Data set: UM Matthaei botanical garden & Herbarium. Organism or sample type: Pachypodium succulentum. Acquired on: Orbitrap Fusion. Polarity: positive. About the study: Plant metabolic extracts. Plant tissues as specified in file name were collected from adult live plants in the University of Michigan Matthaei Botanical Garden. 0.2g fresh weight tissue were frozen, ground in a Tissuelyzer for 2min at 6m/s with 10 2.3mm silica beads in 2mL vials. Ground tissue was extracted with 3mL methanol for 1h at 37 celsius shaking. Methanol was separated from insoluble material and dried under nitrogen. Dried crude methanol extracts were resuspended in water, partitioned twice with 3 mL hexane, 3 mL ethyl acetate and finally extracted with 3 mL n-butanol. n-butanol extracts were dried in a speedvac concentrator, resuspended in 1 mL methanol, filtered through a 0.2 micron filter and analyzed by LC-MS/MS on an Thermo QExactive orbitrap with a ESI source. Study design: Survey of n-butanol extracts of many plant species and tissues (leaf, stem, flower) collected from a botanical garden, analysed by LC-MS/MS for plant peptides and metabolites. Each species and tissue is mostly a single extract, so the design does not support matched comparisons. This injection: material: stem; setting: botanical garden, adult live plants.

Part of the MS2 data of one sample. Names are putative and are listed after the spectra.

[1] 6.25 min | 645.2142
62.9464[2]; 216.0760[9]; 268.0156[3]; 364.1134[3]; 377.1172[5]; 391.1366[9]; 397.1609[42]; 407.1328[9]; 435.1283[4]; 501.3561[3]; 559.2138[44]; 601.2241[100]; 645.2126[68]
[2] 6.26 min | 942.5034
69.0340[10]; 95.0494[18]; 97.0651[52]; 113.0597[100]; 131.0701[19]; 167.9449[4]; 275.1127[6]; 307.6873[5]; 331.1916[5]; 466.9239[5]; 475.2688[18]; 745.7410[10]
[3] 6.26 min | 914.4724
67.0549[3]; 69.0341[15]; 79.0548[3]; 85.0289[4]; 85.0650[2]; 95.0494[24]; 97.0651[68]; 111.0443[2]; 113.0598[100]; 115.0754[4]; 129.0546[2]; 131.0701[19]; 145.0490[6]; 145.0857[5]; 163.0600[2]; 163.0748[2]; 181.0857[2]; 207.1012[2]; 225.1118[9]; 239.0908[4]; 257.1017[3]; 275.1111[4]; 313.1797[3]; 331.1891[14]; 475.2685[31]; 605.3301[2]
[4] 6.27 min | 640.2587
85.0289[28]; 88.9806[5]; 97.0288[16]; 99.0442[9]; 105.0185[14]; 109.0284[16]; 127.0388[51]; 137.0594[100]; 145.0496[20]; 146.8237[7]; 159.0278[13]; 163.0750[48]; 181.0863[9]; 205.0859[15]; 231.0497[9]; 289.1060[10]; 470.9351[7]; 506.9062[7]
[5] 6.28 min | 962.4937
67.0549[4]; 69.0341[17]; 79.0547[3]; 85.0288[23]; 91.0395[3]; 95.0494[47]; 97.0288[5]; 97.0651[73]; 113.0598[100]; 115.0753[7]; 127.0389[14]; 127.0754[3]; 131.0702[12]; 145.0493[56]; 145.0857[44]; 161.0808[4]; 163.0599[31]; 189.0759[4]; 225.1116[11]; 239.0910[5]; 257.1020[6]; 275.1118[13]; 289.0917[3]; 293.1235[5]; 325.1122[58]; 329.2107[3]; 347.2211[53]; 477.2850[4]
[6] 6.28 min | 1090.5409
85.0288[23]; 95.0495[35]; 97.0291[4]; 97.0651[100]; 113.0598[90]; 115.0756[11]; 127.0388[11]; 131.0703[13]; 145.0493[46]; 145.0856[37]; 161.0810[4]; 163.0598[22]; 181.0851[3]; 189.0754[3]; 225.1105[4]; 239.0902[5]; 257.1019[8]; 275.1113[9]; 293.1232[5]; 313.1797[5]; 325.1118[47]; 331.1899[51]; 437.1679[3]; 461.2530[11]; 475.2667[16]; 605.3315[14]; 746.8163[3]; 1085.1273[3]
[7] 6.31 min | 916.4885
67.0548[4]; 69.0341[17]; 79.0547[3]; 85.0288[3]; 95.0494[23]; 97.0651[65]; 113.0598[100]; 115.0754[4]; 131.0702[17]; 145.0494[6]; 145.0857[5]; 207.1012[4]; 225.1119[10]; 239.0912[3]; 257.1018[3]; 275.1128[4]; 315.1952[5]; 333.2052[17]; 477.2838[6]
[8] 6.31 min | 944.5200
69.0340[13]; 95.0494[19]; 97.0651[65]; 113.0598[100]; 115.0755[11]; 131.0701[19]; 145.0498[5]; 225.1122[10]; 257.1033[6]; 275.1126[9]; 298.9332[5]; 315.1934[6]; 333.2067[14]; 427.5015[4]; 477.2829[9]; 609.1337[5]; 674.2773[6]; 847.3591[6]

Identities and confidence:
1 (645.2142): Likely formula C30H38O14 ([M+Na]+, ion C30H38NaO14+). Class: Lignan glycosides.
Assigned peaks: 397.1609 = C21H26NaO6+; 435.1283 = C21H23O10+; 559.2138 = C27H36NaO11+ (C3H2O3 lost); 601.2241 = C29H38NaO12+ (CO2 lost); 645.2126 = C30H38NaO14+ precursor
2 (942.5034): Likely formula C47H72O18 ([M+NH4]+, ion C47H76NO18+).
Assigned peaks: 69.0340 = C4H5O+; 95.0494 = C6H7O+; 97.0651 = C6H9O+; 113.0597 = C6H9O2+; 131.0701 = C6H11O3+; 275.1127 = C12H19O7+; 331.1916 = C20H27O4+; 475.2688 = C27H39O7+
3 (914.4724): Likely formula C45H68O18 ([M+NH4]+, ion C45H72NO18+). Class: Organooxygen compounds.
Assigned peaks: 69.0341 = C4H5O+; 85.0289 = C4H5O2+; 95.0494 = C6H7O+; 97.0651 = C6H9O+; 113.0598 = C6H9O2+; 131.0701 = C6H11O3+; 145.0857 = C7H13O3+; 225.1118 = C12H17O4+; 275.1111 = C12H19O7+; 331.1891 = C20H27O4+; 475.2685 = C27H39O7+
Ranked candidates for C45H68O18 [M+NH4]+: 9% COC1CC(OC2CC3=CCC4C(=O)C(c5ccoc5C)CCC4C3(C)CC2O)OC(C)C1OC1CC(O)C(OC2CC(O)C(OC3OC(CO)C(O)C(O)C3O)C(C)O2)C(C)O1 (in silico); 6% COC1CC(OC2C(O)CC(OC3C(O)CC(OC4CC5=CCC6C(=O)C(c7ccoc7C)CCC6C5(C)CC4O)OC3C)OC2C)OC(C)C1OC1OC(CO)C(O)C(O)C1O; 85% other
4 (640.2587): Likely formula C30H38O14 ([M+NH4]+, ion C30H42NO14+).
Assigned peaks: 85.0289 = C4H5O2+; 97.0288 = C5H5O2+; 99.0442 = C5H7O2+; 105.0185 = C3H5O4+; 109.0284 = C6H5O2+; 127.0388 = C6H7O3+; 137.0594 = C8H9O2+; 159.0278 = C6H7O5+; 163.0750 = C10H11O2+; 181.0863 = C10H13O3+; 205.0859 = C12H13O3+; 231.0497 = C9H11O7+; 289.1060 = C16H17O5+
5 (962.4937): Likely formula C46H72O20 ([M+NH4]+, ion C46H76NO20+). Class: Organooxygen compounds.
Assigned peaks: 69.0341 = C4H5O+; 85.0288 = C4H5O2+; 95.0494 = C6H7O+; 97.0288 = C5H5O2+; 97.0651 = C6H9O+; 113.0598 = C6H9O2+; 115.0753 = C6H11O2+; 127.0389 = C6H7O3+; 131.0702 = C6H11O3+; 145.0857 = C7H13O3+; 163.0599 = C6H11O5+; 189.0759 = C8H13O5+; 225.1116 = C12H17O4+; 239.0910 = C12H15O5+; 257.1020 = C12H17O6+; 275.1118 = C12H19O7+; 293.1235 = C12H21O8+; 325.1122 = C12H21O10+; 347.2211 = C21H31O4+
6 (1090.5409): Likely formula C52H80O23 ([M+NH4]+, ion C52H84NO23+).
Assigned peaks: 85.0288 = C4H5O2+; 95.0495 = C6H7O+; 97.0651 = C6H9O+; 113.0598 = C6H9O2+; 115.0756 = C6H11O2+; 127.0388 = C6H7O3+; 131.0703 = C6H11O3+; 145.0856 = C7H13O3+; 161.0810 = C7H13O4+; 163.0598 = C6H11O5+; 239.0902 = C12H15O5+; 257.1019 = C12H17O6+; 275.1113 = C12H19O7+; 293.1232 = C12H21O8+; 313.1797 = C20H25O3+; 325.1118 = C12H21O10+; 331.1899 = C20H27O4+; 461.2530 = C26H37O7+; 475.2667 = C27H39O7+; 605.3315 = C33H49O10+
Ranked candidates for C52H80O23 [M+NH4]+: 44% COC1CC(OC2CC3=CCC4C(=O)C(c5ccoc5C)CCC4C3(C)CC2O)OC(C)C1OC1CC(O)C(OC2CC(OC)C(OC3OC(COC4OC(CO)C(O)C(O)C4O)C(O)C(O)C3O)C(C)O2)C(C)O1; 56% other
7 (916.4885): Likely formula C45H70O18 ([M+NH4]+, ion C45H74NO18+).
Assigned peaks: 69.0341 = C4H5O+; 95.0494 = C6H7O+; 97.0651 = C6H9O+; 113.0598 = C6H9O2+; 131.0702 = C6H11O3+; 145.0857 = C7H13O3+; 225.1119 = C12H17O4+; 275.1128 = C12H19O7+; 315.1952 = C20H27O3+; 333.2052 = C20H29O4+; 477.2838 = C27H41O7+
8 (944.5200): Likely formula C47H74O18 ([M+NH4]+, ion C47H78NO18+). Class: Organooxygen compounds.
Assigned peaks: 69.0340 = C4H5O+; 95.0494 = C6H7O+; 97.0651 = C6H9O+; 113.0598 = C6H9O2+; 115.0755 = C6H11O2+; 131.0701 = C6H11O3+; 225.1122 = C12H17O4+; 275.1126 = C12H19O7+; 333.2067 = C20H29O4+; 477.2829 = C27H41O7+
Ranked candidates for C47H74O18 [M+NH4]+: 6% COC1CC(OC2C(O)CC(OC3CCC4(C)C(=CCC5C4CCC4(C)C6C7COC6(C)OC54O7)C3)OC2C)OC(C)C1OC1CC(OC)C(OC2OC(CO)C(O)C(O)C2O)C(C)O1 (in silico); 4% COC1CC(OC2CCC3(C)C(=CCC4C3CCC3(C)C5C6COC5(C)OC43O6)C2)OC(C)C1OC1CC(O)C(OC2CC(OC)C(OC3OC(CO)C(O)C(O)C3O)C(C)O2)C(C)O1 (in silico); 90% other
